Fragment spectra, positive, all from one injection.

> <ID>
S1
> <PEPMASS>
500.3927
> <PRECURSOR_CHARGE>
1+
89.0610 = 0.04
121.0655 = 0.10 <C8H9O+>
133.0862 = 0.10
147.0808 = 0.03
165.0906 = 0.10 <C10H13O2+>
177.1174 = 0.06
209.1174 = 0.05 <C12H17O3+>
221.1534 = 0.09 <C14H21O2+>
227.1268 = 0.03
265.1798 = 0.03
315.1805 = 0.49 <C16H27O6+>
333.2795 = 0.03
371.2435 = 0.75 <C20H35O6+>
427.3050 = 0.21 <C24H43O6+>
483.3685 = 0.54 <C28H51O6+>
500.3947 = 1.00 <C28H54NO6+ precursor>
Annotation: Ion C28H54NO6+, likely [M+NH4]+ of C28H50O6; structure open. Class: Benzene and substituted derivatives. RT = 135 s

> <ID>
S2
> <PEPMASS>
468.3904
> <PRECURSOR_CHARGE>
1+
89.0616 = 0.05
133.0858 = 0.09
177.1120 = 0.06
239.1406 = 0.02
283.1757 = 0.72 <C12H27O7+>
451.3640 = 0.26 <C24H51O7+>
468.3911 = 1.00 <C24H54NO7+ precursor>
Annotation: Ion C24H54NO7+, likely [M+NH4]+ of C24H50O7; structure open. Class: Organooxygen compounds. RT = 94 s.
Possible structures for C24H50O7 [M+NH4]+ (probability): 0.45 Hexaethylene glycol monododecyl ether, CCCCCCCCCCCCOCCOCCOCCOCCOCCOCCO; 0.04 CCCCCCCCCCC(C)OCCOCCOCCOCCOCCOCCO (in silico); 0.03 CCCCCCCC(CCCC)OCCOCCOCCOCCOCCOCCO; 0.48 other

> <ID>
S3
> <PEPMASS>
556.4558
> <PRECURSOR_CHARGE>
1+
89.0608 = 0.03
121.0656 = 0.08 <C8H9O+>
133.0860 = 0.07
165.0909 = 0.09 <C10H13O2+>
177.1119 = 0.03
209.1175 = 0.06 <C12H17O3+>
277.2175 = 0.05 <C18H29O2+>
315.1809 = 0.64 <C16H27O6+>
427.3060 = 0.77 <C24H43O6+>
539.4318 = 0.30 <C32H59O6+>
556.4570 = 1.00 <C32H62NO6+ precursor>
Annotation: Ion C32H62NO6+, likely [M+NH4]+ of C32H58O6; structure open. Class: Benzene and substituted derivatives. RT = 218 s.
Possible structures for C32H58O6 [M+NH4]+ (probability): 0.13 CCCCCCCCOCCOCCOCCOCCOCCOc1ccc(C(C)(C)CC(C)(C)C)cc1 (in silico); 0.06 CCCCC(CC)COCCOCCOCCOCCOCCOc1ccc(C(C)(C)CC(C)(C)C)cc1 (in silico); 0.81 other

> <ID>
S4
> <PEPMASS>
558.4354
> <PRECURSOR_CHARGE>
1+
121.0640 = 0.02 <C8H9O+>
133.0869 = 0.03
147.0802 = 0.02 <C10H11O+>
165.0904 = 0.03 <C10H13O2+>
177.1101 = 0.02
191.1432 = 0.01 <C13H19O+>
209.1160 = 0.02
235.1677 = 0.02
277.2185 = 0.02 <C18H29O2+>
291.2292 = 0.01
347.2899 = 0.02
359.2051 = 0.16 <C18H31O7+>
415.2649 = 0.02
429.2835 = 0.20 <C23H41O7+>
471.3304 = 0.15 <C26H47O7+>
485.3434 = 0.07
541.4077 = 0.32 <C31H57O7+>
558.4343 = 1.00 <C31H60NO7+ precursor>
Annotation: Ion C31H60NO7+, likely [M+NH4]+ of C31H56O7; structure open. Class: Benzene and substituted derivatives. RT = 156 s

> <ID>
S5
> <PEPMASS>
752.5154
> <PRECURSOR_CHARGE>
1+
89.0614 = 0.06
121.0656 = 0.03 <C8H9O+>
131.0707 = 0.04 <C6H11O3+>
133.0864 = 0.17 <C6H13O3+>
147.0811 = 0.03 <C10H11O+>
165.0913 = 0.04 <C10H13O2+>
175.0972 = 0.05 <C8H15O4+>
177.1127 = 0.13 <C8H17O4+>
221.1387 = 0.05 <C10H21O5+>
233.1904 = 0.13 <C16H25O+>
259.2063 = 0.04 <C18H27O+>
265.1650 = 0.04 <C12H25O6+>
277.2167 = 0.27 <C18H29O2+>
303.2321 = 0.04 <C20H31O2+>
309.1914 = 0.04 <C14H29O7+>
321.2433 = 0.10 <C20H33O3+>
353.2175 = 0.03 <C16H33O8+>
623.3636 = 0.10 <C30H55O13+>
691.4617 = 0.04 <C36H67O12+>
735.4865 = 0.71 <C38H71O13+>
750.1155 = 0.05
752.5131 = 1.00 <C38H74NO13+ precursor>
Annotation: Ion C38H74NO13+, likely [M+NH4]+ of C38H70O13; structure open. RT = 60 s.
Possible structures for C38H70O13 [M+NH4]+ (probability): 0.48 CC(C)(C)CC(C)(C)c1ccc(OCCOCCOCCOCCOCCOCCOCCOCCOCCOCCOCCOCCO)cc1; 0.07 CCCCCCCCc1ccc(OCCOCCOCCOCCOCCOCCOCCOCCOCCOCCOCCOCCO)cc1; 0.45 other

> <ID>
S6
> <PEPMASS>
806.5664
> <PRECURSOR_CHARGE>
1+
184.0735 = 0.18 <C5H15NO4P+>
186.1598 = 0.02
566.3223 = 0.03 <C30H49NO7P+>
621.3194 = 0.02
621.4954 = 0.01
643.2911 = 0.01
647.4890 = 0.02
647.5163 = 0.03 <C40H72O4P+>
665.4843 = 0.01
665.5096 = 0.02
665.5299 = 0.03 <C40H74O5P+>
746.2999 = 0.01
788.5491 = 0.22
798.0411 = 0.02
806.5660 = 1.00 <C46H81NO8P+ precursor>
Annotation: [M+H]+ of PC 38:6, C46H80NO8P (rule-based lipid annotation). Only the total of carbons and double bonds is known. RT = 280 s

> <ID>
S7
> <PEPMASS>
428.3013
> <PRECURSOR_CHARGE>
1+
57.0722 = 0.03
73.0294 = 0.04 <C3H5O2+>
89.0603 = 0.02
121.0645 = 0.09 <C8H9O+>
133.0851 = 0.03
165.0899 = 0.09
209.1157 = 0.04
233.1882 = 0.03
271.1535 = 0.52 <C14H23O5+>
277.2159 = 0.03 <C18H29O2+>
299.1475 = 0.19 <C15H23O6+>
383.2786 = 0.07 <C22H39O5+>
411.2729 = 0.04 <C23H39O6+>
428.3004 = 1.00 <C23H42NO6+ precursor>
Annotation: Ion C23H42NO6+, likely [M+NH4]+ of C23H38O6; structure open. Class: Benzene and substituted derivatives. RT = 82 s.
Possible structures for C23H38O6 [M+NH4]+ (probability): 0.19 CC(C)(C)CC(C)(C)c1ccc(OCCOCCOCCOCCOC=O)cc1 (in silico); 0.81 other

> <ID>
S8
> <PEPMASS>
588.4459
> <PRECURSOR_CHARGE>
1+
89.0614 = 0.05
121.0656 = 0.07 <C8H9O+>
133.0863 = 0.14
147.0806 = 0.03 <C10H11O+>
165.0910 = 0.09 <C10H13O2+>
177.1133 = 0.12
209.1174 = 0.08 <C12H17O3+>
221.1500 = 0.08
233.1903 = 0.05 <C16H25O+>
265.1762 = 0.04
277.2170 = 0.11 <C18H29O2+>
289.2532 = 0.02
315.1788 = 0.04 <C16H27O6+>
321.2432 = 0.05 <C20H33O3+>
333.2790 = 0.07
359.2070 = 0.03 <C18H31O7+>
403.2326 = 0.53 <C20H35O8+>
459.2948 = 0.52 <C24H43O8+>
515.3569 = 0.67 <C28H51O8+>
571.4192 = 0.62 <C32H59O8+>
586.5747 = 0.02
588.4446 = 1.00 <C32H62NO8+ precursor>
Annotation: Ion C32H62NO8+, likely [M+NH4]+ of C32H58O8; structure open. Class: Benzene and substituted derivatives. RT = 138 s

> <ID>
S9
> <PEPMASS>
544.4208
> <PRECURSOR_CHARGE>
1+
89.0602 = 0.05
121.0646 = 0.07 <C8H9O+>
133.0854 = 0.11
147.0799 = 0.03 <C10H11O+>
165.0903 = 0.09 <C10H13O2+>
177.1144 = 0.10
209.1169 = 0.05 <C12H17O3+>
221.1525 = 0.11 <C14H21O2+>
265.1794 = 0.03 <C16H25O3+>
271.1537 = 0.03 <C14H23O5+>
277.2163 = 0.03 <C18H29O2+>
289.2519 = 0.04 <C20H33O+>
315.1815 = 0.02
333.2791 = 0.11
359.2065 = 0.35 <C18H31O7+>
415.2688 = 0.63 <C22H39O7+>
471.3310 = 0.18 <C26H47O7+>
527.3934 = 0.70 <C30H55O7+>
544.4191 = 1.00 <C30H58NO7+ precursor>
Annotation: Ion C30H58NO7+, likely [M+NH4]+ of C30H54O7; structure open. Class: Benzene and substituted derivatives. RT = 130 s.
Possible structures for C30H54O7 [M+NH4]+ (probability): 0.11 CC(C)(C)CC(C)(C)c1ccc(OCCOCCOCCOCCOCCOCCO)c(C(C)(C)C)c1 (in silico); 0.89 other

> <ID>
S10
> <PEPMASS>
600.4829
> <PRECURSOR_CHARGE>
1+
89.0616 = 0.05
121.0658 = 0.09 <C8H9O+>
133.0865 = 0.12
165.0913 = 0.14 <C10H13O2+>
177.1123 = 0.09
209.1178 = 0.09 <C12H17O3+>
233.1903 = 0.04
271.1543 = 0.03
277.2166 = 0.15 <C18H29O2+>
315.1806 = 0.04
321.2422 = 0.04
359.2067 = 0.81 <C18H31O7+>
389.3422 = 0.03
471.3310 = 1.00 <C26H47O7+>
583.4556 = 0.51 <C34H63O7+>
600.4808 = 0.91 <C34H66NO7+ precursor>
Annotation: Ion C34H66NO7+, likely [M+NH4]+ of C34H62O7; structure open. Class: Benzene and substituted derivatives. RT = 215 s.
Possible structures for C34H62O7 [M+NH4]+ (probability): 0.10 CCCCCCCCOCCOCCOCCOCCOCCOCCOc1ccc(C(C)(C)CC(C)(C)C)cc1 (in silico); 0.09 CC(C)(C)CC(C)(C)c1ccc(OCCOCCOCCOCCOCCOCCO)c(C(C)(C)CC(C)(C)C)c1 (in silico); 0.81 other

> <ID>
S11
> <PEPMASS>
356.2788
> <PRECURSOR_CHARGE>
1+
57.0729 = 0.06
89.0601 = 0.05
121.0650 = 0.27 <C8H9O+>
133.0863 = 0.06
165.0907 = 0.26 <C10H13O2+>
227.1281 = 1.00 <C12H19O4+>
339.2527 = 0.12 <C20H35O4+>
356.2809 = 0.44 <C20H38NO4+ precursor>
Annotation: Composition C20H38NO4+; not identified further. Class: Benzene and substituted derivatives. RT = 69 s

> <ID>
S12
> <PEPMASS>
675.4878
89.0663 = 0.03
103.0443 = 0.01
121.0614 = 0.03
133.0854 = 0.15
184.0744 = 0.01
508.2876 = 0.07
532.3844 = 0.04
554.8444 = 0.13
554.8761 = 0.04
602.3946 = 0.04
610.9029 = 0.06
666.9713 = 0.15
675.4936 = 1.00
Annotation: No annotation. RT = 258 s

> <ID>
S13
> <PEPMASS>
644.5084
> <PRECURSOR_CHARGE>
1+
89.0612 = 0.03
121.0652 = 0.04 <C8H9O+>
133.0863 = 0.10
165.0914 = 0.06 <C10H13O2+>
177.1129 = 0.07
209.1177 = 0.05 <C12H17O3+>
233.1898 = 0.03 <C16H25O+>
277.2164 = 0.12 <C18H29O2+>
315.1801 = 0.03
321.2426 = 0.05 <C20H33O3+>
359.2059 = 0.03
389.3415 = 0.04
403.2325 = 0.40 <C20H35O8+>
515.3576 = 0.84 <C28H51O8+>
627.4830 = 0.45 <C36H67O8+>
644.5072 = 1.00 <C36H70NO8+ precursor>
Annotation: Ion C36H70NO8+, likely [M+NH4]+ of C36H66O8; structure open. Class: Benzene and substituted derivatives. RT = 208 s.
Possible structures for C36H66O8 [M+NH4]+ (probability): 0.17 CC(C)(C)CC(C)(C)c1ccc(OCCOCCOCCOCCOCCOCCOCCO)c(C(C)(C)CC(C)(C)C)c1 (in silico); 0.05 CCCCCCCCOCCOCCOCCOCCOCCOCCOCCOc1ccc(C(C)(C)CC(C)(C)C)cc1 (in silico); 0.78 other

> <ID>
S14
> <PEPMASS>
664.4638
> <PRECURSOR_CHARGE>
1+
89.0605 = 0.03 <C4H9O2+>
121.0650 = 0.01
133.0861 = 0.06 <C6H13O3+>
165.0905 = 0.02 <C10H13O2+>
175.0963 = 0.01
177.1120 = 0.04 <C8H17O4+>
221.1381 = 0.02
233.1900 = 0.06 <C16H25O+>
259.2064 = 0.01
277.2159 = 0.12 <C18H29O2+>
321.2413 = 0.03 <C20H33O3+>
535.3107 = 0.05 <C26H47O11+>
603.4078 = 0.02
647.4351 = 0.41 <C34H63O11+>
664.4608 = 1.00 <C34H66NO11+ precursor>
Annotation: Ion C34H66NO11+, likely [M+NH4]+ of C34H62O11; structure open. Class: Benzene and substituted derivatives. RT = 83 s.
Possible structures for C34H62O11 [M+NH4]+ (probability): 0.48 Oxtoxynol-10, CC(C)(C)CC(C)(C)c1ccc(OCCOCCOCCOCCOCCOCCOCCOCCOCCOCCO)cc1; 0.52 other

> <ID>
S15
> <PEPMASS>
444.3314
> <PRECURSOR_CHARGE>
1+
57.0725 = 0.10
89.0604 = 0.21
93.0703 = 0.03
121.0645 = 0.44 <C8H9O+>
133.0855 = 0.38
147.0798 = 0.12 <C10H11O+>
149.0949 = 0.03
165.0901 = 0.48
177.1115 = 0.15
209.1163 = 0.30 <C12H17O3+>
221.1373 = 0.04
227.1268 = 0.10 <C12H19O4+>
233.1893 = 0.35 <C16H25O+>
253.1423 = 0.03
271.1535 = 0.10 <C14H23O5+>
277.2156 = 0.44
315.1786 = 1.00 <C16H27O6+>
321.2422 = 0.09
427.3035 = 0.82 <C24H43O6+>
444.3301 = 0.53 <C24H46NO6+ precursor>
Annotation: Ion C24H46NO6+, likely [M+NH4]+ of C24H42O6; structure open. Class: Benzene and substituted derivatives. RT = 74 s.
Possible structures for C24H42O6 [M+NH4]+ (probability): 0.57 CC(C)(C)CC(C)(C)c1ccc(OCCOCCOCCOCCOCCO)cc1; 0.05 CCCCCC(C)(C)c1ccc(OCCOCCOCCOCCOCCO)cc1; 0.38 other

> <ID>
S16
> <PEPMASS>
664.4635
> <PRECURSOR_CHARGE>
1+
89.0613 = 0.09
121.0653 = 0.06 <C8H9O+>
133.0864 = 0.25 <C6H13O3+>
147.0808 = 0.06 <C10H11O+>
165.0915 = 0.08 <C10H13O2+>
175.0971 = 0.05 <C8H15O4+>
177.1127 = 0.19 <C8H17O4+>
209.1177 = 0.05 <C12H17O3+>
221.1389 = 0.07 <C10H21O5+>
233.1902 = 0.23 <C16H25O+>
259.2060 = 0.06 <C18H27O+>
265.1646 = 0.05 <C12H25O6+>
277.2164 = 0.45 <C18H29O2+>
303.2329 = 0.05 <C20H31O2+>
309.1907 = 0.05 <C14H29O7+>
321.2431 = 0.15 <C20H33O3+>
535.3112 = 0.22 <C26H47O11+>
559.3824 = 0.04 <C30H55O9+>
603.4081 = 0.07 <C32H59O10+>
647.4338 = 0.90 <C34H63O11+>
662.3458 = 0.05
664.4602 = 1.00 <C34H66NO11+ precursor>
Annotation: Ion C34H66NO11+, likely [M+NH4]+ of C34H62O11; structure open. Class: Benzene and substituted derivatives. RT = 52 s.
Possible structures for C34H62O11 [M+NH4]+ (probability): 0.48 Oxtoxynol-10, CC(C)(C)CC(C)(C)c1ccc(OCCOCCOCCOCCOCCOCCOCCOCCOCCOCCO)cc1; 0.52 other

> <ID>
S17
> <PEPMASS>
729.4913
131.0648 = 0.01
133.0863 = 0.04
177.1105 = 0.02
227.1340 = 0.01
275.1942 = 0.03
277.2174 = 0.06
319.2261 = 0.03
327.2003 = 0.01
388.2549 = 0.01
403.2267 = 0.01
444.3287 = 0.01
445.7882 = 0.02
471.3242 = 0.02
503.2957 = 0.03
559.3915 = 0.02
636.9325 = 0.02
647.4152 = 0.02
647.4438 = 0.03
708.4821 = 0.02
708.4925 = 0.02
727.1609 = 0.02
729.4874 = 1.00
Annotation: Not annotated. RT = 141 s

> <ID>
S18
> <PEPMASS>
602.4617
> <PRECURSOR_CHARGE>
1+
89.0604 = 0.02
121.0644 = 0.01 <C8H9O+>
133.0855 = 0.03
147.0789 = 0.01
165.0903 = 0.02 <C10H13O2+>
177.1111 = 0.02
209.1175 = 0.02 <C12H17O3+>
235.1682 = 0.02 <C15H23O2+>
277.2154 = 0.02 <C18H29O2+>
347.2944 = 0.03
403.2321 = 0.09 <C20H35O8+>
459.2957 = 0.02 <C24H43O8+>
473.3101 = 0.16 <C25H45O8+>
515.3561 = 0.12 <C28H51O8+>
529.3723 = 0.05 <C29H53O8+>
585.4336 = 0.26 <C33H61O8+>
602.4612 = 1.00 <C33H64NO8+ precursor>
Annotation: Ion C33H64NO8+, likely [M+NH4]+ of C33H60O8; structure open. Class: Benzene and substituted derivatives. RT = 152 s

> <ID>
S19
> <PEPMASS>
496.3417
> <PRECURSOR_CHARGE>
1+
86.0986 = 0.02
100.1090 = 0.02
104.1081 = 0.04 <C5H14NO+>
124.9994 = 0.02 <C2H6O4P+>
133.0805 = 0.01
184.0740 = 0.22 <C5H15NO4P+>
240.0928 = 0.01
313.2593 = 0.01
419.2547 = 0.02 <C21H40O6P+>
436.1912 = 0.01
478.3369 = 0.11
496.3389 = 1.00 <C24H51NO7P+ precursor>
Annotation: [M+H]+ of LPC 16:0, C24H50NO7P (rule-based lipid annotation). Branching and the place of the chain on the backbone are not determined. RT = 95 s

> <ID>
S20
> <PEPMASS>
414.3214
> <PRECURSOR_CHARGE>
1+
59.0531 = 0.03
71.0866 = 0.03
103.0771 = 0.02
121.0649 = 0.15 <C8H9O+>
133.0871 = 0.04
147.0923 = 0.02
165.0918 = 0.14 <C10H13O2+>
177.1117 = 0.03
183.1075 = 0.02
209.1171 = 0.06 <C12H17O3+>
233.1913 = 0.04
247.2048 = 0.03
253.1406 = 0.02
271.1544 = 0.53 <C14H23O5+>
285.1718 = 0.21 <C15H25O5+>
327.2143 = 0.07
341.2324 = 0.05 <C19H33O5+>
379.2471 = 0.05
397.2146 = 0.02
397.2951 = 0.68 <C23H41O5+>
405.7637 = 0.02
414.3213 = 1.00 <C23H44NO5+ precursor>
Annotation: Ion C23H44NO5+, likely [M+NH4]+ of C23H40O5; structure open. Class: Benzene and substituted derivatives. RT = 87 s.
Possible structures for C23H40O5 [M+NH4]+ (probability): 0.19 COCCOCCOCCOCCOc1ccc(C(C)(C)CC(C)(C)C)cc1 (in silico); 0.04 nonoxynol 4, CCCCCCCCCc1ccc(OCCOCCOCCOCCO)cc1; 0.77 other

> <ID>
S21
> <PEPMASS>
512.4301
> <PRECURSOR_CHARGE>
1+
89.0597 = 0.04
121.0645 = 0.12 <C8H9O+>
133.0857 = 0.05
165.0907 = 0.15 <C10H13O2+>
209.1168 = 0.05 <C12H17O3+>
271.1542 = 0.93 <C14H23O5+>
383.2798 = 0.78 <C22H39O5+>
495.4038 = 0.18 <C30H55O5+>
512.4310 = 1.00 <C30H58NO5+ precursor>
Annotation: Ion C30H58NO5+, likely [M+NH4]+ of C30H54O5; structure open. Class: Benzene and substituted derivatives. RT = 225 s.
Possible structures for C30H54O5 [M+NH4]+ (probability): 0.13 CCCCCCCCOCCOCCOCCOCCOc1ccc(C(C)(C)CC(C)(C)C)cc1 (in silico); 0.87 other

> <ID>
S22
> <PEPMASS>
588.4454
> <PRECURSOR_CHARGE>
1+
89.0613 = 0.02
121.0665 = 0.02
133.0864 = 0.04
165.0899 = 0.02
177.1116 = 0.02
209.1163 = 0.02 <C12H17O3+>
289.2521 = 0.04 <C20H33O+>
333.2779 = 0.08
377.3049 = 0.03
403.2318 = 0.12 <C20H35O8+>
459.2938 = 0.02 <C24H43O8+>
515.3569 = 0.01
571.4177 = 0.42 <C32H59O8+>
588.4444 = 1.00 <C32H62NO8+ precursor>
Annotation: Ion C32H62NO8+, likely [M+NH4]+ of C32H58O8; structure open. Class: Benzene and substituted derivatives. RT = 118 s

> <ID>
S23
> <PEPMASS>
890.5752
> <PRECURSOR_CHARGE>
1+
327.2889 = 0.06 <C20H39O3+>
613.5185 = 1.00 <C40H69O4+>
873.5448 = 0.15 <C46H82O13P+>
890.5750 = 0.17 <C46H85NO13P+ precursor>
Annotation: Ion C46H85NO13P+, likely [M+NH4]+ of C46H81O13P; structure open. Class: Glycerophospholipids. RT = 329 s

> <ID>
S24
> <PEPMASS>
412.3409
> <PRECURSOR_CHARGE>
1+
89.0605 = 0.03
121.0646 = 0.19 <C8H9O+>
133.0859 = 0.05
165.0905 = 0.21 <C10H13O2+>
227.1274 = 1.00 <C12H19O4+>
283.1900 = 0.39 <C16H27O4+>
339.2517 = 0.15 <C20H35O4+>
395.3153 = 0.05 <C24H43O4+>
412.3419 = 0.71 <C24H46NO4+ precursor>
Annotation: Composition C24H46NO4+; not identified further. RT = 148 s

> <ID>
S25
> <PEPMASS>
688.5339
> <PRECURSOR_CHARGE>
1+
89.0617 = 0.03
121.0661 = 0.02
133.0871 = 0.08
165.0921 = 0.04 <C10H13O2+>
177.1136 = 0.06
209.1188 = 0.03 <C12H17O3+>
221.1398 = 0.02
233.1918 = 0.02
277.2184 = 0.10 <C18H29O2+>
321.2440 = 0.03 <C20H33O3+>
389.3442 = 0.06
447.2612 = 0.21 <C22H39O9+>
515.3602 = 0.02
559.3856 = 0.65 <C30H55O9+>
671.5112 = 0.40 <C38H71O9+>
688.5357 = 1.00 <C38H74NO9+ precursor>
Annotation: Ion C38H74NO9+, likely [M+NH4]+ of C38H70O9; structure open. Class: Benzene and substituted derivatives. RT = 210 s.
Possible structures for C38H70O9 [M+NH4]+ (probability): 0.20 CC(C)(C)CC(C)(C)c1ccc(OCCOCCOCCOCCOCCOCCOCCOCCO)c(C(C)(C)CC(C)(C)C)c1 (in silico); 0.80 other

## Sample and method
Organism: Rattus norvegicus
Sample: method: positive mode; treatment: 10 minutes exercise; strain: high capacity runner (HCR); material: isolated skeletal muscle mitochondria (gastrocnemius)
Title: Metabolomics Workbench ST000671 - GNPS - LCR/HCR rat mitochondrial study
Tags: Metabolomics Workbench, ST000671, MS analysis
